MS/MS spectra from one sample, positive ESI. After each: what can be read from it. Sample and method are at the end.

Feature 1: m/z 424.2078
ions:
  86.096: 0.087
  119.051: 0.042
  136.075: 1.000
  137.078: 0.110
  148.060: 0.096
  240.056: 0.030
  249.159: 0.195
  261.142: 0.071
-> Ion C20H30N3O7+, likely [M+H]+ of C20H29N3O7; structure open. (p = 1.00). Retention 90 s.
Chance of each structure for C20H29N3O7 [M+H]+: Tyr-Leu-Glu, CC(C)CC(NC(=O)C(N)Cc1ccc(O)cc1)C(=O)NC(CCC(=O)O)C(=O)O: 49% | Tyr-Ile-Glu, CCC(C)C(NC(=O)C(N)Cc1ccc(O)cc1)C(=O)NC(CCC(=O)O)C(=O)O: 5% | none of these: 46%
Fragment ions: 249.159 C14H21N2O2+ loss of C6H9NO5 | 148.060 C5H10NO4+ | 136.075 C8H10NO+ | 86.096 C5H12N+

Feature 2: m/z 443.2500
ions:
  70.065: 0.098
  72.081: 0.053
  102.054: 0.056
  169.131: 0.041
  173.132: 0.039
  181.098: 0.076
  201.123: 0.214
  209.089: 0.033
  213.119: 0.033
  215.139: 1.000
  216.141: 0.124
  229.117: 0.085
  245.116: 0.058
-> Ion C20H35N4O7+, likely [M+H]+ of C20H34N4O7; structure open. Class: Polypeptides. (p = 0.96). Retention 95 s.
Chance of each structure for C20H34N4O7 [M+H]+: CC(C)C(NC(=O)C1CCCN1C(=O)C(NC(=O)C(N)CCC(=O)O)C(C)C)C(=O)O (in silico): 20% | none of these: 80%
Fragment ions: 229.117 C10H17N2O4+ | 215.139 C10H19N2O3+ | 201.123 C9H17N2O3+ | 181.098 C9H13N2O2+ | 102.054 C4H8NO2+ | 72.081 C4H10N+ | 70.065 C4H8N+

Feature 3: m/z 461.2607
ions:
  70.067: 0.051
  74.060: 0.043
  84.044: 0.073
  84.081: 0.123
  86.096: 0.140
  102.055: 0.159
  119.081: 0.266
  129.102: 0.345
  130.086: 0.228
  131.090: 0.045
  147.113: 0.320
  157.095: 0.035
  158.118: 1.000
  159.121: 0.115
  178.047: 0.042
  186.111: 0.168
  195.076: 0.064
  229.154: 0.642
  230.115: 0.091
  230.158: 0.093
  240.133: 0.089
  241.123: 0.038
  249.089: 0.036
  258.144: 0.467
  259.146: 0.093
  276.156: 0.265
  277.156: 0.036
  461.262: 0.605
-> Ion C20H37N4O8+, likely [M+H]+ of C20H36N4O8; structure open. Class: Polypeptides. (p = 0.96). Retention 99 s.
Chance of each structure for C20H36N4O8 [M+H]+: CCC(C)C(NC(=O)C(C)O)C(=O)NC(CCC(=O)O)C(=O)NC(CCCCN)C(=O)O (in silico): 7% | CC(C)CC(NC(=O)C(C)O)C(=O)NC(CCC(=O)O)C(=O)NC(CCCCN)C(=O)O (in silico): 5% | none of these: 88%
Fragment ions: 461.262 C20H37N4O8+ precursor | 258.144 C11H20N3O4+ | 240.133 C11H18N3O3+ | 229.154 C11H21N2O3+ | 195.076 C9H11N2O3+ | 158.118 C8H16NO2+ | 147.113 C6H15N2O2+ | 130.086 C6H12NO2+ | 129.102 C6H13N2O+ | 119.081 C4H11N2O2+ | 102.055 C4H8NO2+ | 86.096 C5H12N+ | 84.081 C5H10N+ | 84.044 C4H6NO+ | 74.060 C3H8NO+

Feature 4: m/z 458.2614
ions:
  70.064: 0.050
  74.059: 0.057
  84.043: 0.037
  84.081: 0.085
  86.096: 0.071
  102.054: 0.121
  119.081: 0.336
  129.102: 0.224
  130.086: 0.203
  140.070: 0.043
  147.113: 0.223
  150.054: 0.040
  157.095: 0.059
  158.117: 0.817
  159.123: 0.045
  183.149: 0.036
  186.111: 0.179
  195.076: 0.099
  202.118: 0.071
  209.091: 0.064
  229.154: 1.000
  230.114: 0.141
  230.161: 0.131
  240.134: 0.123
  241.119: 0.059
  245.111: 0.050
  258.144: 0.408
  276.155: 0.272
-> Ion C20H36N5O7+, likely [M+H]+ of C20H35N5O7; structure open. (p = 0.90). Retention 100 s.
Chance of each structure for C20H35N5O7 [M+H]+: CCC(C)C(NC(=O)C1CCCN1C(=O)C(CCC(N)=O)NC(=O)C(N)C(C)O)C(=O)O (in silico): 7% | CC(C)CC(NC(=O)C1CCCN1C(=O)C(CCC(N)=O)NC(=O)C(N)C(C)O)C(=O)O (in silico): 4% | none of these: 89%
Fragment ions: 276.155 C11H22N3O5+ loss of C9H14N2O2 | 258.144 C11H20N3O4+ | 241.119 C11H17N2O4+ | 240.134 C11H18N3O3+ | 230.114 C9H16N3O4+ | 229.154 C11H21N2O3+ | 209.091 C10H13N2O3+ | 202.118 C8H16N3O3+ | 195.076 C9H11N2O3+ | 186.111 C9H16NO3+ | 158.117 C8H16NO2+ | 147.113 C6H15N2O2+ | 140.070 C7H10NO2+ | 130.086 C6H12NO2+ | 129.102 C6H13N2O+ | 119.081 C4H11N2O2+ | 102.054 C4H8NO2+ | 86.096 C5H12N+ | 84.081 C5H10N+ | 70.064 C4H8N+

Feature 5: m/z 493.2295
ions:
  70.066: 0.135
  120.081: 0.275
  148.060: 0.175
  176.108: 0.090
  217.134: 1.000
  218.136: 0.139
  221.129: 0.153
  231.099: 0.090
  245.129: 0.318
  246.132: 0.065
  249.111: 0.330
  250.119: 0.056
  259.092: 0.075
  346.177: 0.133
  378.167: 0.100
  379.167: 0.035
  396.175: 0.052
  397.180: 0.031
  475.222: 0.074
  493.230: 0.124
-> Ion C23H33N4O8+, likely [M+H]+ of C23H32N4O8; structure open. Class: Polypeptides. (p = 1.00). Retention 107 s.
Chance of each structure for C23H32N4O8 [M+H]+: CC(O)C(NC(=O)C(Cc1ccccc1)NC(=O)C1CCCN1)C(=O)NC(CCC(=O)O)C(=O)O (in silico): 20% | none of these: 80%
Fragment ions: 493.230 C23H33N4O8+ precursor | 396.175 C18H26N3O7+ loss of C5H7NO | 259.092 C10H15N2O6+ | 250.119 C12H16N3O3+ | 249.111 C14H17O4+ | 245.129 C14H17N2O2+ | 221.129 C12H17N2O2+ | 217.134 C13H17N2O+ | 176.108 C11H14NO+ | 148.060 C5H10NO4+ | 120.081 C8H10N+ | 70.066 C4H8N+

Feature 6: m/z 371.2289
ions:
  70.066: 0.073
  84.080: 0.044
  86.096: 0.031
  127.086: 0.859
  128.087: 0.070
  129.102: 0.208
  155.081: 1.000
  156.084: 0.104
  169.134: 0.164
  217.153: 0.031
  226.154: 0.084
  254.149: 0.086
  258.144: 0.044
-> Ion C17H31N4O5+, likely [M+H]+ of C17H30N4O5; structure open. Class: Polypeptides. (p = 1.00). Retention 114 s.
Chance of each structure for C17H30N4O5 [M+H]+: CC(C)C(NC(=O)C(NC(=O)C1CCCN1C(=O)CN)C(C)C)C(=O)O (in silico): 20% | none of these: 80%
Fragment ions: 258.144 C11H20N3O4+ loss of C6H11NO | 254.149 C12H20N3O3+ loss of C5H11NO2 | 226.154 C11H20N3O2+ loss of C6H11NO3 | 169.134 C9H17N2O+ | 155.081 C7H11N2O2+ | 129.102 C6H13N2O+ | 127.086 C6H11N2O+ | 84.080 C5H10N+

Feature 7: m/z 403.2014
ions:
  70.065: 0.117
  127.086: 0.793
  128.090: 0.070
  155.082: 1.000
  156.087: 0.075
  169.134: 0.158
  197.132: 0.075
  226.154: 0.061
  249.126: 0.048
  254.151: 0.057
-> Ion C17H31N4O5S+, likely [M+H]+ of C17H30N4O5S; structure open. Class: Polypeptides. (p = 0.99). Retention 118 s.
Chance of each structure for C17H30N4O5S [M+H]+: CSCCC(NC(=O)C(NC(=O)C1CCCN1C(=O)CN)C(C)C)C(=O)O (in silico): 20% | none of these: 80%
Fragment ions: 249.126 C10H21N2O3S+ loss of C7H10N2O2 | 197.132 C15H17+ | 169.134 C9H17N2O+ | 155.082 C7H11N2O2+ | 127.086 C6H11N2O+ | 70.065 C4H8N+

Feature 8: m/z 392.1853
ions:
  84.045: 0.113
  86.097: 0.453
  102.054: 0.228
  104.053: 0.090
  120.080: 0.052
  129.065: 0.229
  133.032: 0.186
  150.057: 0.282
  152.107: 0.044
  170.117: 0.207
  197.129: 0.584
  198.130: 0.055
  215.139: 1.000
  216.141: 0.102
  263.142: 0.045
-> Ion C16H30N3O6S+, likely [M+H]+ of C16H29N3O6S; structure open. Class: Polypeptides. (p = 0.95). Retention 133 s.
Chance of each structure for C16H29N3O6S [M+H]+: Glu-Ile-Met, CCC(C)C(NC(=O)C(N)CCC(=O)O)C(=O)NC(CCSC)C(=O)O: 46% | Glu-Leu-Met, CSCCC(NC(=O)C(CC(C)C)NC(=O)C(N)CCC(=O)O)C(=O)O: 7% | none of these: 47%
Fragment ions: 263.142 C11H23N2O3S+ loss of C5H7NO3 | 215.139 C10H19N2O3+ loss of C6H11NO3S | 197.129 C10H17N2O2+ loss of C6H13NO4S | 170.117 C9H16NO2+ | 152.107 C9H14NO+ | 150.057 C5H12NO2S+ | 133.032 C5H9O2S+ | 129.065 C5H9N2O2+ | 120.080 C8H10N+ | 104.053 C4H10NS+ | 102.054 C4H8NO2+ | 86.097 C5H12N+ | 84.045 C4H6NO+

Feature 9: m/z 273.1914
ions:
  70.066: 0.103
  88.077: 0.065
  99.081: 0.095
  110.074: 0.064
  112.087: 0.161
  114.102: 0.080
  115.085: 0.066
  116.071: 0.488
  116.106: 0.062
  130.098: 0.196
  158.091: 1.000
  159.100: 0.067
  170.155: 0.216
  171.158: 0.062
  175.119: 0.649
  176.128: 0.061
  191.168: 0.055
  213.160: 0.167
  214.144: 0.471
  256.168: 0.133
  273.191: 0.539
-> [M+H]+, C12H24N4O3, C(C)CCCC(=O)NC(CCCNC(=N)N)C(=O)O, Arg-C6:0 [level 2] Regioisomers cannot be ruled out by MS2. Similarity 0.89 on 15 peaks. Retention 147 s.
Fragment ions: 273.191 C12H25N4O3+ precursor | 214.144 C11H20NO3+ (piece *CCCC(NC(=O)CCCCC)C(=O)O) | 213.160 C11H21N2O2+ loss of CH4N2O | 175.119 C6H15N4O2+ (piece *NC(CCCNC(=N)N)C(=O)O) | 170.155 C10H20NO+ loss of C2H5N3O2 | 158.091 C6H12N3O2+ (piece *C(CCCNC(=N)N)C(=O)O) | 130.098 C5H12N3O+ loss of C7H13NO2 | 116.106 C6H14NO+ (piece *NC(=O)CCCCC) | 116.071 C5H10NO2+ loss of C7H15N3O | 114.102 C5H12N3+ loss of C7H13NO3 | 112.087 C5H10N3+ loss of C7H15NO3 | 99.081 C6H11O+ (piece *C(=O)CCCCC)

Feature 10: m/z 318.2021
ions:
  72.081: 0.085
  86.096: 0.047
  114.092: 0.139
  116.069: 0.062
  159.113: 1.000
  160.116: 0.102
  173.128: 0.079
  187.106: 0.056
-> Ion C14H28N3O5+, likely [M+H]+ of C14H27N3O5; structure open. Class: Carboxylic acids and derivatives. (p = 0.97). Retention 150 s.
Chance of each structure for C14H27N3O5 [M+H]+: Ser-Val-Leu, CC(C)CC(NC(=O)C(NC(=O)C(N)CO)C(C)C)C(=O)O: 15% | Ser-Val-Ile, CCC(C)C(NC(=O)C(NC(=O)C(N)CO)C(C)C)C(=O)O: 12% | none of these: 73%
Fragment ions: 173.128 C8H17N2O2+ loss of C6H11NO3 | 159.113 C7H15N2O2+ loss of C7H13NO3 | 114.092 C6H12NO+ | 86.096 C5H12N+ | 72.081 C4H10N+

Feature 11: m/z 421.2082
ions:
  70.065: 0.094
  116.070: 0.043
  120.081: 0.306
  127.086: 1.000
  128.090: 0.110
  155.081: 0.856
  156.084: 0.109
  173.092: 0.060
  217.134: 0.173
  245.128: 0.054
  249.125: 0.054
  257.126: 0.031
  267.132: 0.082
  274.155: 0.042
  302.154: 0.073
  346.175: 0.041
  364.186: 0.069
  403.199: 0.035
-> Ion C20H29N4O6+, likely [M+H]+ of C20H28N4O6; structure open. Class: Polypeptides. (p = 0.99). Retention 152 s.
Chance of each structure for C20H28N4O6 [M+H]+: CC(O)C(NC(=O)C(Cc1ccccc1)NC(=O)C1CCCN1C(=O)CN)C(=O)O (in silico): 18% | none of these: 82%
Fragment ions: 364.186 C18H26N3O5+ loss of C2H3NO | 346.175 C18H24N3O4+ loss of C2H5NO2 | 274.155 C15H20N3O2+ loss of C5H9NO4 | 245.128 C14H17N2O2+ loss of C6H12N2O4 | 217.134 C13H17N2O+ | 173.092 C7H13N2O3+ | 155.081 C7H11N2O2+ | 127.086 C6H11N2O+ | 120.081 C8H10N+ | 116.070 C5H10NO2+ | 70.065 C4H8N+

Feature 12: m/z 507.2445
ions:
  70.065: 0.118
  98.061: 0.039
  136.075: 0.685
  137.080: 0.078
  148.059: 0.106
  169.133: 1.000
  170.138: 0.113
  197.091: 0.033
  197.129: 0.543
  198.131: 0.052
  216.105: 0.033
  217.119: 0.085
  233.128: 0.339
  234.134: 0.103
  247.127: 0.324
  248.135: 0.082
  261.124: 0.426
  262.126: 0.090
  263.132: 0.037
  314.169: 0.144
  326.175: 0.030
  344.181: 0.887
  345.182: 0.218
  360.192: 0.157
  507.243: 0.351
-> Ion C24H35N4O8+, likely [M+H]+ of C24H34N4O8; structure open. Class: Polypeptides. (p = 0.96). Retention 152 s.
Chance of each structure for C24H34N4O8 [M+H]+: CC(C)C(NC(=O)C1CCCN1C(=O)C(N)Cc1ccc(O)cc1)C(=O)NC(CCC(=O)O)C(=O)O (in silico): 16% | none of these: 84%
Fragment ions: 507.243 C24H35N4O8+ precursor | 360.192 C19H26N3O4+ loss of C5H9NO4 | 344.181 C15H26N3O6+ loss of C9H9NO2 | 261.124 C14H17N2O3+ | 233.128 C13H17N2O2+ | 217.119 C9H17N2O4+ | 197.129 C10H17N2O2+ | 169.133 C9H17N2O+ | 136.075 C8H10NO+ | 70.065 C4H8N+

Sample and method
Source given for the study: food metagenome
Acquired on: maXis
Study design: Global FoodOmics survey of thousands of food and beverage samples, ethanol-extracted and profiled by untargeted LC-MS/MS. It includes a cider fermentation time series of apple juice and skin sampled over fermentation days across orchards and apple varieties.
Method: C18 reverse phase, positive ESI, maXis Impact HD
Material: food
Extract: ethanol-water
Title: GFOP - Food - Plate1-26;28
